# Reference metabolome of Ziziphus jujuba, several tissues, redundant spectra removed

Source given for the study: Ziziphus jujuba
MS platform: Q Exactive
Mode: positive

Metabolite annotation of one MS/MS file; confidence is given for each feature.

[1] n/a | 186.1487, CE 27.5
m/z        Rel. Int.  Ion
70.066     100.0      C4H8N+
81.070     1.5
85.029     1.8
114.055    2.1
126.055    1.8
145.028    1.0
168.138    4.8        C10H18NO+ (loss of H2O)
181.029    1.5
186.148    2.5        precursor
Annotation: Likely formula C10H19NO2 ([M+H]+, ion C10H20NO2+). Estimated probability 0.96.

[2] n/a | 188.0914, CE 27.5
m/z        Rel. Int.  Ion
59.050     2.1
60.045     1.4
61.029     8.6        C2H5O2+
70.029     2.2
82.066     2.1
83.050     4.6        C5H7O+
84.045     100.0      C4H6NO+
85.029     19.7       C4H5O2+
87.044     6.0        C4H7O2+
110.060    2.7
118.065    7.6
126.055    5.6        C6H8NO2+ (loss of C2H6O2)
128.071    5.2        C6H10NO2+ (loss of C2H4O2)
142.086    1.8
144.080    2.9
146.060    12.3
170.060    1.4
188.092    15.2       precursor
Annotation: The ion is C8H14NO4+. Estimated probability 1.00.
Possible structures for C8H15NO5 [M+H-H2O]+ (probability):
2-(Acetylamino)-2,6-Dideoxy-Alpha-Galactopyranose, CC(=O)NC1C(O)OC(C)C(O)C1O, p=44%
N-(3,4,5-trihydroxy-6-methyloxan-2-yl)acetamide, CC(=O)NC1OC(C)C(O)C(O)C1O, p=5%
something else, p=51%

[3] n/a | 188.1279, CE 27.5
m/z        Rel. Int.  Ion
57.034     3.2
60.082     4.1        C3H10N+
72.081     3.2
73.029     2.9
84.081     18.0       C5H10N+
85.029     2.4
87.045     2.8
96.081     4.3        C6H10N+ (loss of C3H8O3)
101.024    4.4        C4H5O3+ (loss of C5H13N)
114.092    100.0      C6H12NO+ (loss of C3H6O2)
115.039    4.5        C5H7O3+ (loss of C4H11N)
119.019    2.5
130.086    7.9        C6H12NO2+ (loss of C3H6O)
142.086    5.5        C7H12NO2+ (loss of C2H6O)
142.123    4.4        C8H16NO+ (loss of CH2O2)
146.060    2.7
157.013    4.3
188.128    37.0       precursor
Annotation: Likely formula C9H17NO3 ([M+H]+, ion C9H18NO3+). Estimated probability 0.89.

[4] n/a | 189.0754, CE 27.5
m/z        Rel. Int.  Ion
55.055     11.0       C4H7+
57.034     5.1        C3H5O+
61.029     4.0        C2H5O2+
69.034     5.3        C4H5O+
71.050     4.3        C4H7O+
83.050     53.9       C5H7O+
84.045     3.0
85.029     100.0      C4H5O2+
101.060    3.5
111.044    37.5       C6H7O2+ (loss of C2H6O3)
119.086    2.8
127.039    3.0
129.055    10.9       C6H9O3+ (loss of C2H4O2)
133.101    3.2
147.064    2.8
147.117    2.5
171.065    23.3       C8H11O4+ (loss of H2O)
189.076    9.0        precursor
Annotation: The ion is C8H13O5+. Estimated probability 1.00.

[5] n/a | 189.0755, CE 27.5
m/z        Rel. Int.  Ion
55.055     24.5       C4H7+
57.034     8.1        C3H5O+
61.029     7.8        C2H5O2+
69.034     14.1       C4H5O+
71.050     41.6       C4H7O+
83.050     92.3       C5H7O+
85.029     100.0      C4H5O2+
87.045     5.0        C4H7O2+
101.060    6.6        C5H9O2+ (loss of C3H4O3)
105.070    8.2
111.044    49.3       C6H7O2+ (loss of C2H6O3)
119.086    8.3
129.055    36.4       C6H9O3+ (loss of C2H4O2)
133.101    5.7
147.117    7.2
171.065    27.3       C8H11O4+ (loss of H2O)
171.117    5.0
189.075    7.5        precursor
Annotation: The ion is C8H13O5+. Estimated probability 1.00.

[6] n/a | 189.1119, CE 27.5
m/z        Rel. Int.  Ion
55.019     4.5        C3H3O+
57.034     12.6       C3H5O+
69.034     3.7
69.071     100.0      C5H9+
71.050     2.8
72.081     3.3
73.065     12.0       C4H9O+
85.029     3.9
86.006     21.0
86.097     6.3
97.065     25.9       C6H9O+ (loss of C3H8O3)
115.076    57.1       C6H11O2+ (loss of C3H6O2)
116.017    3.9
119.069    5.8
143.027    16.7
146.060    3.2
147.063    11.3
162.055    4.5
Annotation: The ion is C9H17O4+. Estimated probability 1.00.

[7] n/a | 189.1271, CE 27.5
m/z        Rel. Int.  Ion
69.034     3.3        C4H5O+
91.055     4.8        C7H7+ (loss of C6H10O)
105.070    8.4        C8H9+ (loss of C5H8O)
117.070    3.4        C9H9+ (loss of C4H8O)
119.086    10.9       C9H11+ (loss of C4H6O)
131.086    4.1        C10H11+ (loss of C3H6O)
133.101    3.5        C10H13+ (loss of C3H4O)
141.070    5.6        C11H9+ (loss of C2H8O)
143.085    4.5        C11H11+ (loss of C2H6O)
145.101    16.8       C11H13+ (loss of C2H4O)
147.080    4.3        C10H11O+ (loss of C3H6)
147.117    12.8       C11H15+ (loss of C2H2O)
156.093    38.5       C12H12+•
159.080    3.1        C11H11O+ (loss of C2H6)
159.117    12.2       C12H15+ (loss of CH2O)
171.117    58.7       C13H15+ (loss of H2O)
174.103    5.2
189.127    100.0      precursor
Annotation: The ion is C13H17O+. Estimated probability 1.00.

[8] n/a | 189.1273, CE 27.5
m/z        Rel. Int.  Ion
69.034     3.8        C4H5O+
91.055     4.1        C7H7+ (loss of C6H10O)
105.070    7.3        C8H9+ (loss of C5H8O)
117.070    3.9        C9H9+ (loss of C4H8O)
119.086    10.5       C9H11+ (loss of C4H6O)
129.070    3.2        C10H9+ (loss of C3H8O)
130.078    3.9
131.086    3.2        C10H11+ (loss of C3H6O)
141.070    5.0        C11H9+ (loss of C2H8O)
143.085    4.6        C11H11+ (loss of C2H6O)
145.101    18.8       C11H13+ (loss of C2H4O)
147.080    3.8        C10H11O+ (loss of C3H6)
147.117    12.5       C11H15+ (loss of C2H2O)
156.093    42.0       C12H12+•
159.117    12.4       C12H15+ (loss of CH2O)
171.117    58.3       C13H15+ (loss of H2O)
174.104    6.0        C12H14O+•
189.127    100.0      precursor
Annotation: The ion is C13H17O+. Estimated probability 1.00.
